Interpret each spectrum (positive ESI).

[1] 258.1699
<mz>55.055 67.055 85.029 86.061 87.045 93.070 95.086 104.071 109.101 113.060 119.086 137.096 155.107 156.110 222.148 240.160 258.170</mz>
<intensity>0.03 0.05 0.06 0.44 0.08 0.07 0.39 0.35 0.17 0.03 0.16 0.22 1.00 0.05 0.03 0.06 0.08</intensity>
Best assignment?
C13H24NO4+; most likely C13H23NO4 as [M+H]+. No structure assigned. Confidence 0.89. Elutes at 3.6 min.
Peak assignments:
- 67.055 = C5H7+
- 85.029 = C4H5O2+
- 86.061 = C4H8NO+
- 87.045 = C4H7O2+
- 93.070 = C7H9+
- 95.086 = C7H11+
- 104.071 = C4H10NO2+
- 109.101 = C8H13+
- 119.086 = C9H11+
- 137.096 = C9H13O+
- 155.107 = C9H15O2+
- 240.160 = C13H22NO3+ loss of H2O
- 258.170 = precursor

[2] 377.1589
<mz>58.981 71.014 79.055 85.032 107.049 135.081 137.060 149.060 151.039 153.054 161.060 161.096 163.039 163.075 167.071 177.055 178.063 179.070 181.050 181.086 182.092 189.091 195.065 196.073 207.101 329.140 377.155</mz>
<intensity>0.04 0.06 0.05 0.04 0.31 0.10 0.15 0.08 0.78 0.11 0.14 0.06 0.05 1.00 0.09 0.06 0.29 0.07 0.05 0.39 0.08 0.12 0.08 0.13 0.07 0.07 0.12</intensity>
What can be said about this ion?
C20H25O7+; most likely C20H24O7 as [M+H]+. No structure assigned. Confidence 0.89. Elutes at 3.5 min.
Chance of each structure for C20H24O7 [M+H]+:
- 14% COc1cc(C(=O)C(CO)Oc2ccc(CCCO)cc2OC)ccc1O (in silico)
- 86% not listed
Peak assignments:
- 71.014 = C3H3O2+
- 79.055 = C6H7+
- 107.049 = C7H7O+
- 135.081 = C9H11O+
- 137.060 = C8H9O2+
- 149.060 = C9H9O2+
- 151.039 = C8H7O3+
- 153.054 = C8H9O3+
- 161.060 = C10H9O2+
- 161.096 = C11H13O+
- 163.039 = C9H7O3+
- 163.075 = C10H11O2+
- 167.071 = C9H11O3+
- 177.055 = C10H9O3+
- 178.063 = C10H10O3+•
- 179.070 = C10H11O3+
- 181.050 = C9H9O4+
- 181.086 = C10H13O3+
- 189.091 = C12H13O2+
- 195.065 = C10H11O4+
- 196.073 = C10H12O4+•
- 329.140 = C19H21O5+ loss of CH4O2

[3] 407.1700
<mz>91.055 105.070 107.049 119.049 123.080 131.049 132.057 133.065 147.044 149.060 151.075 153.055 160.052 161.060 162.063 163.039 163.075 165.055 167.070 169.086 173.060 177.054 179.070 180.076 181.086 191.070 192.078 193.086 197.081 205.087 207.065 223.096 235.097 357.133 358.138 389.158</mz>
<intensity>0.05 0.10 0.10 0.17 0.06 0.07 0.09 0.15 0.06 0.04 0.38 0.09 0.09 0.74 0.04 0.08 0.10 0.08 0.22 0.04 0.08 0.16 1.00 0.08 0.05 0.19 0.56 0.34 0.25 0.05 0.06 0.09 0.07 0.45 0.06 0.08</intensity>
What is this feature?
C21H27O8+; most likely C21H26O8 as [M+H]+. No structure assigned. Confidence 0.83. Elutes at 3.6 min.
Chance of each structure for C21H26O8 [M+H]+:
- 6% COc1cc(C(O)C(CO)Oc2c(OC)cc(C=CCO)cc2OC)ccc1O
- 5% COc1cc(C2Oc3cc(CCCO)cc(OC)c3OC2CO)cc(OC)c1O (in silico)
- 89% not listed
Peak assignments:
- 91.055 = C7H7+
- 105.070 = C8H9+
- 107.049 = C7H7O+
- 119.049 = C8H7O+
- 123.080 = C8H11O+
- 131.049 = C9H7O+
- 133.065 = C9H9O+
- 147.044 = C9H7O2+
- 149.060 = C9H9O2+
- 151.075 = C9H11O2+
- 153.055 = C8H9O3+
- 161.060 = C10H9O2+
- 163.039 = C9H7O3+
- 163.075 = C10H11O2+
- 165.055 = C9H9O3+
- 167.070 = C9H11O3+
- 169.086 = C9H13O3+
- 173.060 = C11H9O2+
- 177.054 = C10H9O3+
- 179.070 = C10H11O3+
- 181.086 = C10H13O3+
- 191.070 = C11H11O3+
- 192.078 = C11H12O3+•
- 193.086 = C11H13O3+
- 197.081 = C10H13O4+
- 205.087 = C12H13O3+
- 207.065 = C11H11O4+
- 235.097 = C13H15O4+
- 357.133 = C20H21O6+ loss of CH6O2

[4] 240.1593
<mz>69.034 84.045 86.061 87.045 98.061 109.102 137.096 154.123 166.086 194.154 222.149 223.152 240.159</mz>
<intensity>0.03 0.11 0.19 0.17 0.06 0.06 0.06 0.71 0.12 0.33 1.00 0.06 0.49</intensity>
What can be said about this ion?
C13H22NO3+; most likely C13H21NO3 as [M+H]+. No structure assigned. Confidence 0.80. Elutes at 3.6 min.
Peak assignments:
- 84.045 = C4H6NO+
- 86.061 = C4H8NO+
- 87.045 = C4H7O2+
- 98.061 = C5H8NO+
- 109.102 = C8H13+
- 137.096 = C9H13O+
- 154.123 = C9H16NO+ loss of C4H6O2
- 166.086 = C9H12NO2+ loss of C4H10O
- 194.154 = C12H20NO+ loss of CH2O2
- 222.149 = C13H20NO2+ loss of H2O
- 240.159 = precursor

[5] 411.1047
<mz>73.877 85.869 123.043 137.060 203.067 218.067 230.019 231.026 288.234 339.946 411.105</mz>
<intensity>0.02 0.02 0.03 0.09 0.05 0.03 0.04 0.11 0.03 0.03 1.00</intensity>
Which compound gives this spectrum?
Ion formula C20H20NaO8+; adduct and structure open. Confidence 0.91. Elutes at 3.6 min.
Chance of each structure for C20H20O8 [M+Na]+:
- 17% COc1cc(C2Oc3c(OC)cc4c(c3OC2CO)OC(=O)CC4)ccc1O
- 3% COc1c(OCC=C(C)CC2C=C(CO)C(=O)O2)c(O)cc2ccc(=O)oc12 (in silico)
- 80% not listed
Peak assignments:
- 123.043 = C5H8NaO2+
- 137.060 = C8H9O2+
- 230.019 = C10H7NaO5+•
- 231.026 = C10H8NaO5+
- 411.105 = precursor

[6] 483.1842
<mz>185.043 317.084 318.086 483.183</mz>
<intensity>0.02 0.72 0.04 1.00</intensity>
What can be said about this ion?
C21H32NaO11+; most likely C21H32O11 as [M+Na]+. No structure assigned. Confidence 0.99. Elutes at 3.5 min.
Chance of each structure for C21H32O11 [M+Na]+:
- 16% C=C(C)C1CC=C(C(=O)OC2OC(COC3OCC(O)C(O)C3O)C(O)C(O)C2O)CC1
- 4% CC1(C)C2CC=C(C(=O)OC3OC(COC4OCC(O)C(O)C4O)C(O)C(O)C3O)C1C2
- 80% not listed
Peak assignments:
- 317.084 = C11H18NaO9+
- 483.183 = precursor

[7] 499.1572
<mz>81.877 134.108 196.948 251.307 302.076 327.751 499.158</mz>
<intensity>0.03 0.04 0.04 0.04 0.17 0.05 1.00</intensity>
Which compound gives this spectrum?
Not annotated. Elutes at 3.3 min.

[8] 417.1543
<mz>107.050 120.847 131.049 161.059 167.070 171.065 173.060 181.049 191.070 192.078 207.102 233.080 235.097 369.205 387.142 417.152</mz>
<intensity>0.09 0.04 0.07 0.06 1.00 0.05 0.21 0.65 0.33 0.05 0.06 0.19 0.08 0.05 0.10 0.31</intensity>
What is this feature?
Ion formula C22H25O8+; adduct and structure open. Class: Furanoid lignans. Confidence 1.00. Elutes at 3.4 min.
Peak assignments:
- 107.050 = C7H7O+
- 131.049 = C9H7O+
- 167.070 = C9H11O3+
- 171.065 = C8H11O4+
- 173.060 = C11H9O2+
- 181.049 = C9H9O4+
- 191.070 = C11H11O3+
- 207.102 = C12H15O3+
- 233.080 = C13H13O4+
- 235.097 = C13H15O4+
- 417.152 = precursor

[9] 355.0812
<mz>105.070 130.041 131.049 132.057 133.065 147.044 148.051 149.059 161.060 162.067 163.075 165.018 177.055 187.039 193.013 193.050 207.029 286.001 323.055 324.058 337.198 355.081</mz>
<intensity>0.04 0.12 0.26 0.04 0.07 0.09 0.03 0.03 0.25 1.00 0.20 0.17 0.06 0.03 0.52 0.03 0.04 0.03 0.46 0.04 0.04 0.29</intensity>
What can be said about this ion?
C19H15O7+; most likely C19H14O7 as [M+H]+. No structure assigned. Confidence 0.97. Elutes at 3.4 min.
Chance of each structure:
- 6% C=C1Oc2c(c(O)cc3ccc(=O)oc23)OC1c1ccc(O)c(OC)c1 as [M+H]+ (in silico)
- 4% C=C1Oc2c(O)cc3ccc(=O)oc3c2OC1c1ccc(O)c(OC)c1 as [M+H]+ (in silico)
- 3% COc1cc(C2Oc3c(c(O)cc4ccc(=O)oc34)OC2CO)ccc1O as [M+H-H2O]+ (in silico)
- 87% not listed
Peak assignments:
- 130.041 = C9H6O+•
- 131.049 = C9H7O+
- 133.065 = C9H9O+
- 147.044 = C9H7O2+
- 161.060 = C10H9O2+
- 162.067 = C10H10O2+•
- 165.018 = C8H5O4+
- 177.055 = C10H9O3+
- 193.013 = C9H5O5+
- 323.055 = C18H11O6+ loss of CH4O
- 355.081 = precursor

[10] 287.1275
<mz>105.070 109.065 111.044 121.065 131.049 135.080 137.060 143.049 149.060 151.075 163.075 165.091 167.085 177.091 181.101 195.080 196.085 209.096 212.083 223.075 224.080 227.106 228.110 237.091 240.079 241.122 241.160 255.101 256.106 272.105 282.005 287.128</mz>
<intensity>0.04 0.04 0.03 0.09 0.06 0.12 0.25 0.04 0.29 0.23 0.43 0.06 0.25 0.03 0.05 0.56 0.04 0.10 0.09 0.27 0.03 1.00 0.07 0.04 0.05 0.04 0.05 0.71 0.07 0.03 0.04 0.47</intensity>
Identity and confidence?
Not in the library, but it fragments like Rhapontigenin (COc1ccc(C=Cc2cc(O)cc(O)c2)cc1O) offset by +28.0313 = +C2H4. Ion C17H19O4+, neutral C17H18O4. The scaffold is a hypothesis. Elutes at 3.6 min.
Peak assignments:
- 111.044 = C6H7O2+
- 121.065 = C8H9O+
- 135.080 = C9H11O+
- 137.060 = C8H9O2+
- 143.049 = C10H7O+
- 149.060 = C9H9O2+
- 151.075 = C9H11O2+
- 163.075 = C10H11O2+
- 165.091 = C10H13O2+
- 177.091 = C11H13O2+
- 181.101 = C14H13+
- 195.080 = C14H11O+ loss of C3H8O3
- 209.096 = C15H13O+ loss of C2H6O3
- 227.106 = C15H15O2+ loss of C2H4O2
- 237.091 = C16H13O2+ loss of CH6O2
- 241.122 = C16H17O2+ loss of CH2O2
- 255.101 = C16H15O3+ loss of CH4O
- 287.128 = precursor

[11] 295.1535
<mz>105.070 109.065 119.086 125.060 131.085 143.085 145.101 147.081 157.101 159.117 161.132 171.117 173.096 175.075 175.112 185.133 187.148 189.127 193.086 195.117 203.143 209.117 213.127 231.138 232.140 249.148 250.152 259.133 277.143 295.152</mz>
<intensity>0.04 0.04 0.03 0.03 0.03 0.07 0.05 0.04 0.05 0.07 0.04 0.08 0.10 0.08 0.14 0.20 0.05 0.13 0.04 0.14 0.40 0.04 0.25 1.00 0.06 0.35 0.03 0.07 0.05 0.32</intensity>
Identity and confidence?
Ion formula C16H23O5+; adduct and structure open. Another ion of the same compound would help confirm this. Confidence 0.92. Elutes at 3.5 min.
Peak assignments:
- 105.070 = C8H9+
- 109.065 = C7H9O+
- 143.085 = C11H11+
- 145.101 = C11H13+
- 147.081 = C10H11O+
- 157.101 = C12H13+
- 159.117 = C12H15+
- 161.132 = C12H17+
- 171.117 = C13H15+
- 173.096 = C12H13O+
- 175.075 = C11H11O2+
- 175.112 = C12H15O+
- 185.133 = C14H17+
- 187.148 = C14H19+
- 189.127 = C13H17O+
- 193.086 = C11H13O3+
- 195.117 = C15H15+
- 203.143 = C14H19O+ loss of C2H4O4
- 209.117 = C12H17O3+ loss of C4H6O2
- 213.127 = C15H17O+ loss of CH6O4
- 231.138 = C15H19O2+ loss of CH2O2 + H2O
- 259.133 = C16H19O3+ loss of 2 H2O
- 277.143 = C16H21O4+ loss of H2O
- 295.152 = precursor

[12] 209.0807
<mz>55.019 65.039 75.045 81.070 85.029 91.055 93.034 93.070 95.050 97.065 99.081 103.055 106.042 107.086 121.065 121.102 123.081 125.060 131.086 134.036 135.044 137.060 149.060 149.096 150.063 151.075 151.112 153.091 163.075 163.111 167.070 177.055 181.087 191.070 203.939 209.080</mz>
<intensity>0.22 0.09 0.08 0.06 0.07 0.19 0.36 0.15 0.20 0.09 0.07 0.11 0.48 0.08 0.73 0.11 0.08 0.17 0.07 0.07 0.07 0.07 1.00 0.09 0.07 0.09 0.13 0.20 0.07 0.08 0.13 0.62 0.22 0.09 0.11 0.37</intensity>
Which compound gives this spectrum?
Ion formula C11H13O4+; adduct and structure open. Confidence 1.00. Elutes at 3.6 min.
Peak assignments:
- 55.019 = C3H3O+
- 65.039 = C5H5+
- 75.045 = C3H7O2+
- 81.070 = C6H9+
- 85.029 = C4H5O2+
- 91.055 = C7H7+
- 93.034 = C6H5O+
- 93.070 = C7H9+
- 95.050 = C6H7O+
- 97.065 = C6H9O+
- 103.055 = C8H7+
- 106.042 = C7H6O+•
- 107.086 = C8H11+
- 121.065 = C8H9O+ loss of C3H4O3
- 121.102 = C9H13+ loss of C2O4
- 123.081 = C8H11O+ loss of C3H2O3
- 125.060 = C7H9O2+ loss of C4H4O2
- 131.086 = C10H11+ loss of CH2O4
- 135.044 = C8H7O2+ loss of C3H6O2
- 137.060 = C8H9O2+ loss of C3H4O2
- 149.060 = C9H9O2+ loss of C2H4O2
- 151.075 = C9H11O2+ loss of C2H2O2
- 153.091 = C9H13O2+ loss of C2O2
- 163.075 = C10H11O2+ loss of CH2O2
- 167.070 = C9H11O3+ loss of C2H2O
- 177.055 = C10H9O3+ loss of CH4O
- 181.087 = C10H13O3+ loss of CO
- 191.070 = C11H11O3+ loss of H2O
- 209.080 = precursor

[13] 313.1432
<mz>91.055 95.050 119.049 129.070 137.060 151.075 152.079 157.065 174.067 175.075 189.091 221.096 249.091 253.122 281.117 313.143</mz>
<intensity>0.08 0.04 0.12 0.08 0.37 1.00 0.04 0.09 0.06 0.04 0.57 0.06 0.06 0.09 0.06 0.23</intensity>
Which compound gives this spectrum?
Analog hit: 1-(4-hydroxy-3-methoxyphenyl)-6-methoxy-2,3-dimethyl-3,4-dihydro-1H-naphthalene-2,7-diol | COc1cc(C2c3cc(O)c(OC)cc3CC(C)C2(C)O)ccc1O | [M+H-H2O]+ | delta -14.0157 | -CH2. Ion formula C19H21O4+. The link is tentative. Elutes at 3.6 min.
Peak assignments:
- 91.055 = C7H7+
- 119.049 = C8H7O+
- 129.070 = C10H9+
- 137.060 = C8H9O2+
- 151.075 = C9H11O2+
- 157.065 = C11H9O+
- 175.075 = C11H11O2+
- 189.091 = C12H13O2+
- 313.143 = precursor

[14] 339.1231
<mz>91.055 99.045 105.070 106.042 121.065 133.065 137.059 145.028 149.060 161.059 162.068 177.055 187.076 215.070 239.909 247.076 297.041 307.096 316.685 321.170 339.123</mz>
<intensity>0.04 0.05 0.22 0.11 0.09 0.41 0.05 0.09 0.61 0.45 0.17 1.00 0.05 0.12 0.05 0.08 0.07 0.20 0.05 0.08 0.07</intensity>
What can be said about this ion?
Ion formula C20H19O5+; adduct and structure open. Confidence 0.99. Elutes at 3.7 min.
Peak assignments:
- 91.055 = C7H7+
- 99.045 = C5H7O2+
- 105.070 = C8H9+
- 106.042 = C7H6O+•
- 121.065 = C8H9O+
- 133.065 = C9H9O+
- 137.059 = C8H9O2+
- 145.028 = C9H5O2+
- 149.060 = C9H9O2+
- 161.059 = C10H9O2+
- 162.068 = C10H10O2+•
- 177.055 = C10H9O3+
- 187.076 = C12H11O2+
- 215.070 = C13H11O3+
- 247.076 = C17H11O2+ loss of C3H8O3
- 339.123 = precursor

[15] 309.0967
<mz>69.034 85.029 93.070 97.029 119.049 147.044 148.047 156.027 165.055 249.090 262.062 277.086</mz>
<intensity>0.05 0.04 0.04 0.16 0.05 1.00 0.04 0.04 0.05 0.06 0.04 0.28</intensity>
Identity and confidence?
Ion formula C15H17O7+; adduct and structure open. Confidence 1.00. Elutes at 3.4 min.
Peak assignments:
- 69.034 = C4H5O+
- 97.029 = C5H5O2+
- 119.049 = C8H7O+
- 147.044 = C9H7O2+
- 165.055 = C9H9O3+

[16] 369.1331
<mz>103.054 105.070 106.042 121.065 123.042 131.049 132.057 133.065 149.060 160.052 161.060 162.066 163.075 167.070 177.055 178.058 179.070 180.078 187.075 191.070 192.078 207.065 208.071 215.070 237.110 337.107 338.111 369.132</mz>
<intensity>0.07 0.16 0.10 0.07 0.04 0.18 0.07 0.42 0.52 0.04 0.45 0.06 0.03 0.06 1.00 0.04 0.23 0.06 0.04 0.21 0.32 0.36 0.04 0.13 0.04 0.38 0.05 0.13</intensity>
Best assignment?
Ion formula C21H21O6+; adduct and structure open. Confidence 0.98. Elutes at 3.6 min.
Peak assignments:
- 103.054 = C8H7+
- 105.070 = C8H9+
- 121.065 = C8H9O+
- 131.049 = C9H7O+
- 133.065 = C9H9O+
- 149.060 = C9H9O2+
- 161.060 = C10H9O2+
- 167.070 = C9H11O3+
- 177.055 = C10H9O3+
- 179.070 = C10H11O3+
- 187.075 = C12H11O2+
- 191.070 = C11H11O3+
- 192.078 = C11H12O3+•
- 207.065 = C11H11O4+
- 215.070 = C13H11O3+
- 337.107 = C20H17O5+ loss of CH4O
- 369.132 = precursor

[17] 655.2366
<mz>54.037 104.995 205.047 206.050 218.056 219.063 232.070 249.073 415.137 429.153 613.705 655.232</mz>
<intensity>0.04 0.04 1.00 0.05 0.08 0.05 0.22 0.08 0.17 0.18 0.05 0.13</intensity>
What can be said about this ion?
C32H40NaO13+; most likely C32H40O13 as [M+Na]+. No structure assigned. Confidence 0.97. Elutes at 3.6 min.
Chance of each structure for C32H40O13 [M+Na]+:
- 8% COc1cc(C(O)C(CO)Oc2c(OC)cc(C(O)C(CO)Oc3c(OC)cc(C=CCO)cc3OC)cc2OC)ccc1O (in silico)
- 3% COc1cc(C(O)C(CO)Oc2c(OC)cc(C=CCO)cc2OC)ccc1OC(CO)C(O)c1cc(OC)c(O)c(OC)c1 (in silico)
- 89% not listed
Peak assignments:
- 104.995 = C4H2NaO2+
- 205.047 = C9H10NaO4+
- 219.063 = C10H12NaO4+
- 232.070 = C11H13NaO4+•
- 249.073 = C11H14NaO5+
- 415.137 = C20H24NaO8+
- 429.153 = C21H26NaO8+
- 655.232 = precursor

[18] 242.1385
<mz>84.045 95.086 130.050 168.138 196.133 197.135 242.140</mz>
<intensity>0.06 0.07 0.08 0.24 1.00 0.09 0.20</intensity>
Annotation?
C12H20NO4+; most likely C12H19NO4 as [M+H]+. No structure assigned. Class: Carboxylic acids and derivatives. Confidence 0.89. Elutes at 3.4 min.
Peak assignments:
- 84.045 = C4H6NO+
- 95.086 = C7H11+
- 130.050 = C5H8NO3+
- 168.138 = C10H18NO+ loss of C2H2O3
- 196.133 = C11H18NO2+ loss of CH2O2
- 242.140 = precursor

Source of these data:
Instrument: Q Exactive
Method: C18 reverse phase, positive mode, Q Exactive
Run type: blank
Title: ONR Primary - Stool and Plasma
Keywords: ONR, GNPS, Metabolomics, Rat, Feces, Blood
